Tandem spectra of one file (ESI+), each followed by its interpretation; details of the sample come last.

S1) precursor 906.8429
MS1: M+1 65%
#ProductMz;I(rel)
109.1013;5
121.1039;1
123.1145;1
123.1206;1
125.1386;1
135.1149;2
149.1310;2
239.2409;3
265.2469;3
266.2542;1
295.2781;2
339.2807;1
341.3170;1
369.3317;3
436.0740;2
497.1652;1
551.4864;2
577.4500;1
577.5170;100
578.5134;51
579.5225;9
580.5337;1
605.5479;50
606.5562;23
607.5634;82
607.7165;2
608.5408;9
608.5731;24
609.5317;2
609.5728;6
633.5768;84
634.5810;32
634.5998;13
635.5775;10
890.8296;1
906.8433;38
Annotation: The ion is C57H112NO6+. Class: Glycerolipids. RT = 10.1 min Energy setting: 20.
Peak formulas, by exact mass: 906.8433 C57H112NO6+ precursor; 633.5768 C41H77O4+; 607.5634 C39H75O4+; 605.5479 C39H73O4+; 578.5134 C36H68NO4+; 577.5170 C37H69O4+; 109.1013 C8H13+

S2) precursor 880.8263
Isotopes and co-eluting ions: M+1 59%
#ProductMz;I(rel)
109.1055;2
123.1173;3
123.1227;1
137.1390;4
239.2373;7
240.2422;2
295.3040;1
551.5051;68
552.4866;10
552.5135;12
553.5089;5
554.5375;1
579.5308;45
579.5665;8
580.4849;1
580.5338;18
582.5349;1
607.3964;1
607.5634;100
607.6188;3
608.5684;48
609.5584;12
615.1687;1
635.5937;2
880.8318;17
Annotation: [M+NH4]+ of TG 52:0, C55H106O6 (rule-based lipid annotation). RT = 10.1 min Energy setting: 20.
Peak formulas, by exact mass: 880.8318 C55H110NO6+ precursor; 607.5634 C39H75O4+; 579.5308 C37H71O4+; 551.5051 C35H67O4+; 239.2373 C16H31O+

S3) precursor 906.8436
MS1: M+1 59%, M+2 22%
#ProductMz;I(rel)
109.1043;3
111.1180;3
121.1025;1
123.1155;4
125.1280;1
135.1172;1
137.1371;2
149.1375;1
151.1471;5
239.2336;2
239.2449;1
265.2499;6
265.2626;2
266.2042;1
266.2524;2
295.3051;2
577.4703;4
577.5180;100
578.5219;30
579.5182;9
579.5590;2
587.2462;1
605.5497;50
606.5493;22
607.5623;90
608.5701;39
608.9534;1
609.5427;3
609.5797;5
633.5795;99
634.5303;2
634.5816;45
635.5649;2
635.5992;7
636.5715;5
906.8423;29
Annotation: The ion is C57H112NO6+. Class: Glycerolipids. RT = 10.1 min Energy setting: 20.
Peak formulas, by exact mass: 906.8423 C57H112NO6+ precursor; 635.5992 C41H79O4+; 633.5795 C41H77O4+; 609.5797 C39H77O4+; 607.5623 C39H75O4+; 606.5493 C38H72NO4+; 605.5497 C39H73O4+; 577.5180 C37H69O4+; 151.1471 C11H19+

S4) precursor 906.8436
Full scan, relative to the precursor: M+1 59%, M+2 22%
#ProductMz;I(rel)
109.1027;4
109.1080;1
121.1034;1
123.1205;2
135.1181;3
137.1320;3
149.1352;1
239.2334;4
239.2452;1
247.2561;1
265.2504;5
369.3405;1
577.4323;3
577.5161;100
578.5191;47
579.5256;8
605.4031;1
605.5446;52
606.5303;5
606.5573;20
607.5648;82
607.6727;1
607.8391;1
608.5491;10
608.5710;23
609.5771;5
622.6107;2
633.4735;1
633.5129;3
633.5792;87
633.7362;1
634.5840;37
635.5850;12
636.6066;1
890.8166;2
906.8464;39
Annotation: Lipid: TG 54:1 (C57H108O6, [M+NH4]+). RT = 10.1 min Energy setting: 20.
Peak formulas, by exact mass: 906.8464 C57H112NO6+ precursor; 633.5792 C41H77O4+; 607.5648 C39H75O4+; 577.5161 C37H69O4+

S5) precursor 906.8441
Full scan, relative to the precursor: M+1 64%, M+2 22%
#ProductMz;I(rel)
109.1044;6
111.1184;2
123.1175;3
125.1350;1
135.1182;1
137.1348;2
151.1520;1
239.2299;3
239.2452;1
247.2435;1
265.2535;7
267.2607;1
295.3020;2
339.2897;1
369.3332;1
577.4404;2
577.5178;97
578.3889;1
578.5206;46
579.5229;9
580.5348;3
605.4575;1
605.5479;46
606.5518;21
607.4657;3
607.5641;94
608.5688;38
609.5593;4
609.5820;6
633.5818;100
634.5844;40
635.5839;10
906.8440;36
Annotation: Lipid: TG 54:1 (C57H108O6, [M+NH4]+). Only the total of carbons and double bonds is known. RT = 10.1 min Energy setting: 20.
Peak formulas, by exact mass: 906.8440 C57H112NO6+ precursor; 633.5818 C41H77O4+; 609.5820 C39H77O4+; 607.5641 C39H75O4+; 605.5479 C39H73O4+; 577.5178 C37H69O4+; 265.2535 C18H33O+

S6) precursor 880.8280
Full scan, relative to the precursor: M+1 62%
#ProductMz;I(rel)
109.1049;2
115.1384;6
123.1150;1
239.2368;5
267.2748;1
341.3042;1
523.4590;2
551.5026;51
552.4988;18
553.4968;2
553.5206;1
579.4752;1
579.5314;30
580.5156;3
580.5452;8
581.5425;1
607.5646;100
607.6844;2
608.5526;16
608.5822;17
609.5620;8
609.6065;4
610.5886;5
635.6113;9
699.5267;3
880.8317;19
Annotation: triacylglycerol; TG 52:0; C55H106O6; [M+NH4]+. Only the total of carbons and double bonds is known. RT = 10.1 min Energy setting: 20.
Peak formulas, by exact mass: 880.8317 C55H110NO6+ precursor; 607.5646 C39H75O4+; 579.5314 C37H71O4+; 552.4988 C34H66NO4+; 551.5026 C35H67O4+; 239.2368 C16H31O+

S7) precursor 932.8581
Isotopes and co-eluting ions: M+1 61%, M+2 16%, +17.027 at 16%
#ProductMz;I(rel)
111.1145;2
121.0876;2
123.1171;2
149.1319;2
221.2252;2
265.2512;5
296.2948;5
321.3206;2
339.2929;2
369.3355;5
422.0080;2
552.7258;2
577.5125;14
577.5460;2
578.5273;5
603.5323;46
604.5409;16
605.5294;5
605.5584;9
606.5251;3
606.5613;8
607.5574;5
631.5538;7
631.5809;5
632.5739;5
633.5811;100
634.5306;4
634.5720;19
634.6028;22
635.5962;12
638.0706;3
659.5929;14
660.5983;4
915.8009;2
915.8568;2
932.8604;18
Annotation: triacylglycerol; TG 56:2; C59H110O6; [M+NH4]+. RT = 10.1 min Energy setting: 20.
Peak formulas, by exact mass: 932.8604 C59H114NO6+ precursor; 659.5929 C43H79O4+; 635.5962 C41H79O4+; 633.5811 C41H77O4+; 604.5409 C39H72O4+•; 603.5323 C39H71O4+; 369.3355 C23H45O3+; 296.2948 C19H38NO+; 265.2512 C18H33O+

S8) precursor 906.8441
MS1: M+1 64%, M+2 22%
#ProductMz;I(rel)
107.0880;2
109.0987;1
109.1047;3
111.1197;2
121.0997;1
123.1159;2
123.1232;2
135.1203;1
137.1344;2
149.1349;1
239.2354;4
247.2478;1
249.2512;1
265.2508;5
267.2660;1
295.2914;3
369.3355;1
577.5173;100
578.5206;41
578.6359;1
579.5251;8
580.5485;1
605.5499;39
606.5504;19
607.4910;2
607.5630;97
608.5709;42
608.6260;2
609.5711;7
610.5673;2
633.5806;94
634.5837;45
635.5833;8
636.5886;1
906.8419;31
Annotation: [M+NH4]+ of TG 54:1, C57H108O6 (rule-based lipid annotation). Sum composition; the individual chains are not resolved. RT = 10.1 min Energy setting: 20.
Peak formulas, by exact mass: 906.8419 C57H112NO6+ precursor; 633.5806 C41H77O4+; 607.5630 C39H75O4+; 605.5499 C39H73O4+; 577.5173 C37H69O4+; 265.2508 C18H33O+

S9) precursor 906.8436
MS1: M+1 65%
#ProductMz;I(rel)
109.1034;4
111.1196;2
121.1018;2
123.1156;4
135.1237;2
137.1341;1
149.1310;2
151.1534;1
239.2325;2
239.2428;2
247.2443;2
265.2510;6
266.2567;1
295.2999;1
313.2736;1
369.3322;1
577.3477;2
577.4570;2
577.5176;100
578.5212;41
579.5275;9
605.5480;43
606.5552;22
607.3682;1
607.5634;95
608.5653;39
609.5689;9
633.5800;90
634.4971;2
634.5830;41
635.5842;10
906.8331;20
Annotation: The ion is C57H112NO6+. Class: Glycerolipids. RT = 10.1 min Energy setting: 20.
Peak formulas, by exact mass: 633.5800 C41H77O4+; 607.5634 C39H75O4+; 605.5480 C39H73O4+; 577.5176 C37H69O4+; 265.2510 C18H33O+

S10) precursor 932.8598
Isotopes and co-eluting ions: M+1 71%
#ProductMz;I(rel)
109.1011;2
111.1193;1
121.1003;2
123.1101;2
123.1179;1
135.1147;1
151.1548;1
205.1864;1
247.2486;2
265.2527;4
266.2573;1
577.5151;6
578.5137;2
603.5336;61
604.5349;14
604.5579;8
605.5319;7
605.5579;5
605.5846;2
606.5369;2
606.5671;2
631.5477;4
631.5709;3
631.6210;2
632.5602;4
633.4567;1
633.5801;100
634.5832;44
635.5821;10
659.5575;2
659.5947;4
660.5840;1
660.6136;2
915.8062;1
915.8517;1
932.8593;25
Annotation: Lipid: TG 56:2 (C59H110O6, [M+NH4]+). Sum composition; the individual chains are not resolved. RT = 10.1 min Energy setting: 20.
Peak formulas, by exact mass: 932.8593 C59H114NO6+ precursor; 633.5801 C41H77O4+; 603.5336 C39H71O4+; 577.5151 C37H69O4+

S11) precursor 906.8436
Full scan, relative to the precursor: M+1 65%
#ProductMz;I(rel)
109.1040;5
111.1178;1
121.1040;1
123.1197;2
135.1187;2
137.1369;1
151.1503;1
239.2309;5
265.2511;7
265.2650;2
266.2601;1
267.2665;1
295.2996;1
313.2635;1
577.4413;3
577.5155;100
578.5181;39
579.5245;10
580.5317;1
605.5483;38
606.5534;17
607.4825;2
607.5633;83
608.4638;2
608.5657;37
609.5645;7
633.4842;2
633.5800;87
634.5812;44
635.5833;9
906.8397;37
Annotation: The ion is C57H112NO6+. Class: Glycerolipids. RT = 10.1 min Energy setting: 20.
Peak formulas, by exact mass: 906.8397 C57H112NO6+ precursor; 634.5812 C40H76NO4+; 633.5800 C41H77O4+; 607.5633 C39H75O4+; 605.5483 C39H73O4+; 577.5155 C37H69O4+; 265.2511 C18H33O+

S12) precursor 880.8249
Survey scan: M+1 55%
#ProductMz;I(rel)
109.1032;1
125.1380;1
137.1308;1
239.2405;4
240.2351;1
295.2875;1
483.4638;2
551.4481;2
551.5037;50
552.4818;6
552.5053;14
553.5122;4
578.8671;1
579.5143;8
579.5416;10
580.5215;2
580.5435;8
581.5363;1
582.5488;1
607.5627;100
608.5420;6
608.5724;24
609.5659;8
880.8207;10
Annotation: triacylglycerol; TG 52:0; C55H106O6; [M+NH4]+. Only the total of carbons and double bonds is known. RT = 10.1 min Energy setting: 20.
Peak formulas, by exact mass: 607.5627 C39H75O4+; 551.5037 C35H67O4+

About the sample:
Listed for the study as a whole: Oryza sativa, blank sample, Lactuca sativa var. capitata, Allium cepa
Instrument: Waters Xevo G2 Q-Tof
Sample: bio material: MAFF:JP205306; tissue: caryopsis; cultivar: Kasalath; organism: Oryza sativa; biomaterial provider: NARO Genebank
Study: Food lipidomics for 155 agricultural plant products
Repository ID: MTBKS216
